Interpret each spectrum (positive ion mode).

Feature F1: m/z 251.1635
s above 33% of base peak: m/z 251.162 [precursor]
m 8-33%: m/z 93.070 [C7H9+ (C8H14O3 lost)], 107.086 [C8H11+ (C7H12O3 lost)], 109.101 [C8H13+ (C7H10O3 lost)], 119.086 [C9H11+ (C6H12O3 lost)], 121.102 [C9H13+ (C6H10O3 lost)], 123.081 [C8H11O+ (C7H12O2 lost)], 133.101 [C10H13+ (C5H10O3 lost)], 135.081 [C9H11O+ (C6H12O2 lost)], 145.101 [C11H13+ (C4H10O3 lost)], 149.096 [C10H13O+ (C5H10O2 lost)], 161.096, 163.112 [C11H15O+ (C4H8O2 lost)], 167.107 [C10H15O2+ (C5H8O lost)], 191.107 [C12H15O2+ (C3H8O lost)], 209.118 [C12H17O3+ (C3H6 lost)], 233.154 [C15H21O2+ (H2O lost)]
w below 8%: m/z 71.050 [C4H7O+ (C11H16O2 lost)], 81.070 [C6H9+ (C9H14O3 lost)], 85.065 [C5H9O+ (C10H14O2 lost)], 95.086 [C7H11+ (C8H12O3 lost)], 97.065 [C6H9O+ (C9H14O2 lost)], 109.065 [C7H9O+ (C8H14O2 lost)], 111.044 [C6H7O2+ (C9H16O lost)], 125.060 [C7H9O2+ (C8H14O lost)], 131.086 [C10H11+ (C5H12O3 lost)], 151.076 [C9H11O2+ (C6H12O lost)], 159.117 [C12H15+ (C3H8O3 lost)], 173.133 [C13H17+ (C2H6O3 lost)], 177.090 [C11H13O2+ (C4H10O lost)], 177.128 [C12H17O+ (C3H6O2 lost)], 181.123 [C11H17O2+ (C4H6O lost)], 187.148, 193.121, 205.122 [C13H17O2+ (C2H6O lost)], 233.116
Interpretation: Level 3: related to the [M+H-H2O]+ ion of 2-Methyl-6-methylidene-9-propan-2-yl-11-oxatricyclo[6.2.1.01,5]undecan-8-ol, C=C1CC2(O)OC3(CC2C(C)C)C(C)CCC13, with +O2 (+31.9898 Da). That gives C15H23O3+. Treat the relationship as a lead only. Elutes at 2.7 min.

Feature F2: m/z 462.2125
s above 33% of base peak: m/z 119.086 [C9H11+]
m 8-33%: m/z 69.034 [C4H5O+], 89.060 [C4H9O2+], 107.085 [C8H11+], 111.044 [C6H7O2+], 129.055 [C6H9O3+], 133.065 [C9H9O+], 135.081 [C9H11O+], 147.065 [C6H11O4+], 149.060 [C9H9O2+], 165.055 [C9H9O3+]
w below 8%: m/z 85.029 [C4H5O2+], 87.044, 120.089, 133.086, 311.112 [C15H19O7+ (C9H13NO lost)]
Interpretation: Likely formula C24H28O8 ([M+NH4]+, ion C24H32NO8+). Elutes at 3.2 min.

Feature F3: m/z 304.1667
s above 33% of base peak: m/z 175.016 [C6H8O4P+ (C8H19N lost)], 231.078 [C10H16O4P+ (C4H11N lost)]
m 8-33%: m/z 57.070 [C4H9+], 287.139
w below 8%: m/z 91.054, 121.101 [C9H13+ (C5H14NO4P lost)], 212.238
Interpretation: Likely formula C14H23O4P ([M+NH4]+, ion C14H27NO4P+). Elutes at 3.1 min.
Possible structures for C14H23O4P [M+NH4]+ (probability): dibutyl phenyl phosphate, CCCCOP(=O)(OCCCC)Oc1ccccc1, p=10%; (2,4-ditert-butylphenyl) dihydrogen phosphate, CC(C)(C)c1ccc(OP(=O)(O)O)c(C(C)(C)C)c1, p=9%; (3,5-ditert-butylphenyl) dihydrogen phosphate, CC(C)(C)c1cc(OP(=O)(O)O)cc(C(C)(C)C)c1, p=5%; other, p=76%

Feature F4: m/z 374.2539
s above 33% of base peak: m/z 97.065 [C6H9O+], 289.180 [C18H25O3+ (CH11NO3 lost)], 321.207 [C19H29O4+ (2 H2O + NH3 lost)]
m 8-33%: m/z 223.133, 237.149, 271.169 [C18H23O2+ (CH13NO4 lost)], 303.195 [C19H27O3+ (H9NO3 lost)], 307.189 [C18H27O4+ (CH9NO2 lost)], 339.218 [C19H31O5+ (H2O + NH3 lost)]
w below 8%: m/z 55.018, 85.065, 93.070, 95.086, 107.086 [C8H11+], 109.065 [C7H9O+], 109.101, 149.096 [C10H13O+], 205.123, 255.161, 290.183, 322.212
Interpretation: Likely formula C19H32O6 ([M+NH4]+, ion C19H36NO6+). Elutes at 3.1 min.

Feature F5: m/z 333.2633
s above 33% of base peak: m/z 67.055 [C5H7+], 81.070 [C6H9+], 95.086 [C7H11+], 109.101 [C8H13+], 261.221 [C18H29O+ (H8O4 lost)], 279.232 [C18H31O2+ (3 H2O lost)]
m 8-33%: m/z 69.070 [C5H9+], 79.054 [C6H7+], 83.086 [C6H11+], 93.070 [C7H9+], 97.101 [C7H13+], 107.086 [C8H11+], 119.086 [C9H11+], 121.101 [C9H13+], 123.117 [C9H15+], 133.101 [C10H13+], 135.117 [C10H15+ (C8H22O5 lost)], 137.132 [C10H17+ (C8H20O5 lost)], 147.117 [C11H15+ (C7H22O5 lost)], 149.133 [C11H17+ (C7H20O5 lost)], 161.133 [C12H17+ (C6H20O5 lost)], 173.133 [C13H17+ (C5H20O5 lost)], 243.211 [C18H27+ (H10O5 lost)], 280.235, 297.243 [C18H33O3+ (2 H2O lost)]
w below 8%: m/z 55.055 [C4H7+], 71.050, 85.065, 97.065, 105.070 [C8H9+], 131.086 [C10H11+], 137.096, 139.112, 145.101 [C11H13+ (C7H24O5 lost)], 151.148 [C11H19+ (C7H18O5 lost)], 179.143
Interpretation: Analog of 13,14-dihydro Prostaglandin F1-alpha (CCCCCC(O)CCC1C(O)CC(O)C1CCCCCCC(=O)O); mass difference -26.0157, -C2H2. That gives C18H36O5 ([M+H]+). Suggests C2H2 fewer. The scaffold is a hypothesis. Elutes at 3.0 min.

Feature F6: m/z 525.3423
s above 33% of base peak: m/z 81.070 [C6H9+], 167.107 [C10H15O2+], 181.101 [C14H13+], 183.117 [C14H15+], 185.133 [C14H17+], 195.117 [C15H15+], 203.143 [C14H19O+], 223.148 [C17H19+]
m 8-33%: m/z 67.055 [C5H7+], 71.049 [C4H7O+], 81.034 [C5H5O+], 85.065 [C5H9O+], 93.070 [C7H9+], 95.086 [C7H11+], 121.101 [C9H13+], 123.080 [C8H11O+], 131.086 [C10H11+], 135.117 [C10H15+], 145.101 [C11H13+], 159.117 [C12H15+], 171.117 [C13H15+], 173.133 [C13H17+], 197.133 [C15H17+], 209.133 [C16H17+], 211.149 [C16H19+], 221.154 [C14H21O2+], 227.143 [C16H19O+], 229.159 [C16H21O+], 235.149 [C18H19+], 241.159 [C17H21O+], 247.169 [C16H23O2+], 253.159 [C18H21O+], 271.169 [C18H23O2+], 417.281, 435.290 [C29H39O3+ (H10O5 lost)], 453.299 [C29H41O4+ (H8O4 lost)]
Interpretation: Best ion formula, uncertain: C29H49O8+. Elutes at 3.2 min.

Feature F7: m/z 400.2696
s above 33% of base peak: m/z 89.060, 97.065 [C6H9O+], 319.190 [C19H27O4+ (C2H11NO2 lost)], 337.202 [C19H29O5+ (C2H9NO lost)]
m 8-33%: m/z 59.050 [C3H7O+], 73.029 [C3H5O2+], 111.044 [C6H7O2+], 133.086, 195.101 [C11H15O3+], 235.131, 287.163 [C18H23O3+ (C3H15NO3 lost)], 305.173
w below 8%: m/z 55.018, 67.024, 87.044 [C4H7O2+], 93.070, 95.050 [C6H7O+], 95.085 [C7H11+], 101.060 [C5H9O2+], 103.076 [C5H11O2+], 107.049, 107.085 [C8H11+], 119.085, 125.096 [C8H13O+], 129.055, 144.018, 147.101 [C7H15O3+], 151.112, 157.101 [C12H13+], 203.107 [C13H15O2+ (C8H23NO4 lost)], 221.118, 269.153 [C18H21O2+ (C3H17NO4 lost)], 301.181 [C19H25O3+ (C2H13NO3 lost)], 385.366
Interpretation: Likely formula C21H34O6 ([M+NH4]+, ion C21H38NO6+). Elutes at 2.9 min.

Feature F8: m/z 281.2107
s above 33% of base peak: m/z 125.096 [C8H13O+ (C9H16O2 lost)]
m 8-33%: m/z 55.018 [C3H3O+], 83.049 [C5H7O+ (C12H22O2 lost)], 99.080 [C6H11O+ (C11H18O2 lost)], 169.122 [C10H17O2+ (C7H12O lost)], 263.200 [C17H27O2+ (H2O lost)], 281.211 [precursor]
w below 8%: m/z 71.049 [C4H7O+], 79.054, 81.070, 107.086 [C8H11+ (C9H18O3 lost)], 133.101 [C10H13+ (C7H16O3 lost)], 151.112 [C10H15O+ (C7H14O2 lost)], 159.117, 177.128 [C12H17O+ (C5H12O2 lost)]
Interpretation: The ion is C17H29O3+. Elutes at 3.0 min.

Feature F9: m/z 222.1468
s above 33% of base peak: m/z 163.112 [C11H15O+ (H6NNaO lost)], 167.070, 222.147 [precursor]
m 8-33%: m/z 73.029 [C3H5O2+ (C8H16NNa lost)], 121.101 [C9H13+ (C2H8NNaO2 lost)], 125.060 [C7H9O2+ (C4H12NNa lost)], 133.101 [C10H13+ (CH8NNaO2 lost)], 145.101 [C11H13+ (H8NNaO2 lost)], 161.096, 179.107, 205.123
w below 8%: m/z 57.070 [C4H9+ (C7H12NNaO2 lost)], 58.066 [C3H8N+ (C8H13NaO2 lost)], 89.060, 93.070 [C7H9+ (C4H12NNaO2 lost)], 95.085 [C7H11+ (C4H10NNaO2 lost)], 105.070, 107.086 [C8H11+ (C3H10NNaO2 lost)], 109.065 [C7H9O+ (C4H12NNaO lost)], 111.968, 119.086 [C9H11+ (C2H10NNaO2 lost)], 121.065 [C8H9O+ (C3H12NNaO lost)], 123.081 [C8H11O+ (C3H10NNaO lost)], 135.081 [C9H11O+ (C2H10NNaO lost)], 135.118, 137.060, 147.081, 147.116 [C11H15+ (H6NNaO2 lost)], 149.097 [C10H13O+ (CH8NNaO lost)], 157.973, 162.100, 163.076, 165.091, 178.123, 199.997, 203.143
Interpretation: The ion is C11H21NNaO2+. Another ion of the same compound would help confirm this. Elutes at 2.7 min.

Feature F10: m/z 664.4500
s above 33% of base peak: m/z 89.060 [C4H9O2+], 133.086 [C6H13O3+]
m 8-33%: m/z 59.050 [C3H7O+], 87.044 [C4H7O2+], 103.076 [C5H11O2+], 147.102 [C7H15O3+], 177.112 [C8H17O4+]
w below 8%: m/z 101.060, 191.129, 494.964
Interpretation: Likely formula C30H62O14 ([M+NH4]+, ion C30H66NO14+). Elutes at 2.6 min.

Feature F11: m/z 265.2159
s above 33% of base peak: m/z 265.216 [precursor]
m 8-33%: m/z 81.070 [C6H9+ (C11H20O2 lost)], 85.065 [C5H9O+ (C12H20O lost)], 93.070 [C7H9+ (C10H20O2 lost)], 95.086 [C7H11+ (C10H18O2 lost)], 121.101 [C9H13+ (C8H16O2 lost)], 133.101 [C10H13+ (C7H16O2 lost)], 151.112 [C10H15O+ (C7H14O lost)], 165.128 [C11H17O+ (C6H12O lost)], 229.196 [C17H25+ (2 H2O lost)], 247.206 [C17H27O+ (H2O lost)]
w below 8%: m/z 67.055 [C5H7+ (C12H22O2 lost)], 69.070 [C5H9+ (C12H20O2 lost)], 71.049 [C4H7O+ (C13H22O lost)], 79.054 [C6H7+ (C11H22O2 lost)], 91.054 [C7H7+ (C10H22O2 lost)], 105.070 [C8H9+ (C9H20O2 lost)], 107.086 [C8H11+ (C9H18O2 lost)], 109.065 [C7H9O+ (C10H20O lost)], 109.101 [C8H13+ (C9H16O2 lost)], 111.081 [C7H11O+ (C10H18O lost)], 119.086 [C9H11+ (C8H18O2 lost)], 123.081 [C8H11O+ (C9H18O lost)], 123.117 [C9H15+ (C8H14O2 lost)], 131.086 [C10H11+ (C7H18O2 lost)], 135.117 [C10H15+ (C7H14O2 lost)], 145.101 [C11H13+ (C6H16O2 lost)], 147.117 [C11H15+ (C6H14O2 lost)], 149.133 [C11H17+ (C6H12O2 lost)], 159.117, 161.132 [C12H17+ (C5H12O2 lost)], 163.148 [C12H19+ (C5H10O2 lost)], 173.132, 179.143 [C12H19O+ (C5H10O lost)], 187.148 [C14H19+ (C3H10O2 lost)], 235.206 [C16H27O+ (CH2O lost)]
Interpretation: The ion is C17H29O2+. Elutes at 3.2 min.

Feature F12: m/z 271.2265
s above 33% of base peak: m/z 55.055 [C4H7+], 67.055 [C5H7+], 69.070 [C5H9+], 81.034 [C5H5O+ (C11H26O2 lost)], 81.070 [C6H9+ (C10H22O3 lost)], 83.086 [C6H11+ (C10H20O3 lost)], 95.086 [C7H11+ (C9H20O3 lost)], 97.101 [C7H13+ (C9H18O3 lost)], 107.086 [C8H11+ (C8H20O3 lost)], 109.101 [C8H13+ (C8H18O3 lost)], 111.117 [C8H15+ (C8H16O3 lost)], 121.101 [C9H13+ (C7H18O3 lost)], 133.101 [C10H13+ (C6H18O3 lost)], 135.117 [C10H15+ (C6H16O3 lost)], 147.117 [C11H15+ (C5H16O3 lost)], 161.133, 183.116, 185.132, 217.196 [C16H25+ (3 H2O lost)], 227.143, 235.206 [C16H27O+ (2 H2O lost)], 253.157
m 8-33%: m/z 57.070 [C4H9+], 91.054 [C7H7+ (C9H24O3 lost)], 93.070 [C7H9+ (C9H22O3 lost)], 97.065 [C6H9O+ (C10H22O2 lost)], 119.085 [C9H11+ (C7H20O3 lost)], 123.117 [C9H15+ (C7H16O3 lost)], 149.132 [C11H17+ (C5H14O3 lost)], 173.097, 209.133, 225.128, 228.196, 229.159, 235.149, 253.216 [C16H29O2+ (H2O lost)]
Interpretation: The ion is C16H31O3+. Elutes at 3.2 min.

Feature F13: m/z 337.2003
s above 33% of base peak: m/z 97.065 [C6H9O+]
m 8-33%: m/z 55.018 [C3H3O+], 87.044 [C4H7O2+], 195.102 [C11H15O3+ (C8H14O2 lost)], 203.107 [C13H15O2+ (C6H14O3 lost)], 287.164 [C18H23O3+ (CH6O2 lost)], 319.189, 337.199 [precursor]
w below 8%: m/z 59.050 [C3H7O+], 81.070, 93.070 [C7H9+], 98.068, 107.086 [C8H11+], 109.065 [C7H9O+], 109.101, 111.044 [C6H7O2+], 121.065 [C8H9O+], 123.081, 135.081 [C9H11O+], 137.060, 149.096 [C10H13O+ (C9H16O4 lost)], 157.101 [C12H13+ (C7H16O5 lost)], 167.106 [C10H15O2+ (C9H14O3 lost)], 175.112, 177.092, 221.118 [C13H17O3+ (C6H12O2 lost)], 235.133 [C14H19O3+ (C5H10O2 lost)], 269.154 [C18H21O2+ (CH8O3 lost)], 273.186 [C18H25O2+ (CH2O2 + H2O lost)], 301.180 [C19H25O3+ (2 H2O lost)], 305.173
Interpretation: The ion is C19H29O5+. Elutes at 2.9 min.

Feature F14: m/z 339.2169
s above 33% of base peak: m/z 97.065 [C6H9O+]
m 8-33%: m/z 223.133 [C13H19O3+ (C6H12O2 lost)], 289.179 [C18H25O3+ (CH6O2 lost)], 307.190 [C18H27O4+ (CH4O lost)]
w below 8%: m/z 55.018 [C3H3O+], 98.068, 109.065 [C7H9O+], 149.096 [C10H13O+ (C9H18O4 lost)], 177.091, 205.123 [C13H17O2+ (C6H14O3 lost)], 237.149 [C14H21O3+ (C5H10O2 lost)], 271.169 [C18H23O2+ (CH8O3 lost)], 303.195, 321.205 [C19H29O4+ (H2O lost)]
Interpretation: The ion is C19H31O5+. Elutes at 3.1 min.

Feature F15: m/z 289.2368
s above 33% of base peak: m/z 69.070 [C5H9+], 81.070 [C6H9+], 83.086 [C6H11+], 90.977, 93.070 [C7H9+ (C9H24O4 lost)], 95.086 [C7H11+ (C9H22O4 lost)], 97.101 [C7H13+ (C9H20O4 lost)], 109.101 [C8H13+ (C8H20O4 lost)], 119.086 [C9H11+ (C7H22O4 lost)], 121.101 [C9H13+ (C7H20O4 lost)], 135.080 [C9H11O+ (C7H22O3 lost)], 217.195 [C16H25+ (H8O4 lost)], 231.138, 241.144, 247.169, 271.168
m 8-33%: m/z 55.055 [C4H7+], 83.049 [C5H7O+], 91.054 [C7H7+ (C9H26O4 lost)], 107.086 [C8H11+ (C8H22O4 lost)], 109.065 [C7H9O+ (C9H24O3 lost)], 121.065 [C8H9O+ (C8H24O3 lost)], 123.117 [C9H15+ (C7H18O4 lost)], 125.097 [C8H13O+ (C8H20O3 lost)], 133.101 [C10H13+ (C6H20O4 lost)], 135.117 [C10H15+ (C6H18O4 lost)], 136.120, 145.102 [C11H13+ (C5H20O4 lost)], 147.117 [C11H15+ (C5H18O4 lost)], 149.096 [C10H13O+ (C6H20O3 lost)], 151.111 [C10H15O+ (C6H18O3 lost)], 161.133, 211.148, 229.159, 235.207 [C16H27O+ (3 H2O lost)], 253.216 [C16H29O2+ (2 H2O lost)]
Interpretation: Likely formula C16H32O4 ([M+H]+, ion C16H33O4+). Elutes at 3.2 min.

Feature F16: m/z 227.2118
s above 33% of base peak: m/z 210.185 [C13H24NO+ (NH3 lost)]
m 8-33%: m/z 81.070 [C6H9+ (C7H18N2O lost)], 95.086 [C7H11+ (C6H16N2O lost)], 109.101 [C8H13+ (C5H14N2O lost)], 123.081 [C8H11O+ (C5H16N2 lost)], 163.941, 181.951, 211.188
w below 8%: m/z 69.070, 83.086, 84.960, 93.070 [C7H9+ (C6H18N2O lost)], 107.086 [C8H11+ (C5H16N2O lost)], 121.101 [C9H13+ (C4H14N2O lost)], 125.096, 128.951, 133.101, 153.092, 163.148, 186.957, 209.154, 227.213 [precursor]
Interpretation: The ion is C13H27N2O+. Elutes at 2.6 min.

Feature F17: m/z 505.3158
s above 33% of base peak: m/z 159.117 [C12H15+], 181.102 [C14H13+], 185.133 [C14H17+], 195.117 [C15H15+], 203.143 [C14H19O+], 223.149 [C17H19+], 227.144 [C16H19O+], 253.159 [C18H21O+]
m 8-33%: m/z 81.034 [C5H5O+], 81.070 [C6H9+], 93.070 [C7H9+], 119.086 [C9H11+], 121.101 [C9H13+], 131.085 [C10H11+], 133.101 [C10H13+], 135.117 [C10H15+], 145.102 [C11H13+], 147.117 [C11H15+], 157.101 [C12H13+], 163.112 [C11H15O+], 171.117 [C13H15+], 173.132 [C13H17+], 175.112 [C12H15O+], 181.122 [C11H17O2+], 183.117 [C14H15+], 197.132 [C15H17+], 199.149 [C15H19+], 201.127 [C14H17O+], 209.133 [C16H17+], 211.149 [C16H19+], 229.159 [C16H21O+], 235.148 [C18H19+], 241.159 [C17H21O+], 271.169 [C18H23O2+], 433.275 [C29H37O3+ (H8O4 lost)], 505.318 [precursor]
Interpretation: The ion is C29H45O7+. Elutes at 3.1 min.

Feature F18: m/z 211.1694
s above 33% of base peak: m/z 81.070 [C6H9+ (C7H14O2 lost)], 95.086 [C7H11+ (C6H12O2 lost)], 109.101 [C8H13+ (C5H10O2 lost)], 175.148 [C13H19+ (2 H2O lost)], 193.159 [C13H21O+ (H2O lost)]
m 8-33%: m/z 55.055 [C4H7+ (C9H16O2 lost)], 67.055 [C5H7+ (C8H16O2 lost)], 69.070 [C5H9+ (C8H14O2 lost)], 80.948, 83.086 [C6H11+ (C7H12O2 lost)], 91.054 [C7H7+ (C6H16O2 lost)], 93.070 [C7H9+ (C6H14O2 lost)], 97.065 [C6H9O+ (C7H14O lost)], 105.070 [C8H9+ (C5H14O2 lost)], 107.086 [C8H11+ (C5H12O2 lost)], 119.086, 123.080 [C8H11O+ (C5H12O lost)], 123.117 [C9H15+ (C4H8O2 lost)], 133.101 [C10H13+ (C3H10O2 lost)], 147.117 [C11H15+ (C2H8O2 lost)], 168.077, 211.170 [precursor]
w below 8%: m/z 57.071 [C4H9+ (C9H14O2 lost)], 79.054 [C6H7+ (C7H16O2 lost)], 83.049 [C5H7O+ (C8H16O lost)], 85.065 [C5H9O+ (C8H14O lost)], 88.953, 97.101 [C7H13+ (C6H10O2 lost)], 99.081 [C6H11O+ (C7H12O lost)], 111.081 [C7H11O+ (C6H12O lost)], 135.117 [C10H15+ (C3H8O2 lost)], 137.096 [C9H13O+ (C4H10O lost)], 149.132 [C11H17+ (C2H6O2 lost)], 151.112 [C10H15O+ (C3H8O lost)], 165.128, 192.101
Interpretation: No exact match. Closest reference: 12-Hydroxy lauric acid, O=C(O)CCCCCCCCCCCO ([M+H-H2O]+ 199.1693), shifted by +12.0000 (+C). Ion formula C13H23O2+. Treat the relationship as a lead only. Elutes at 3.2 min.

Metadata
Source given for the study: environmental samples
Instrument: Q Exactive
Preparation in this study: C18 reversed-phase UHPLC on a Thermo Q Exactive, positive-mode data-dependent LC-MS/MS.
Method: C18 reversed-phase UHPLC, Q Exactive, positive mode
Project: EMP 500 Metabolomics
Accession: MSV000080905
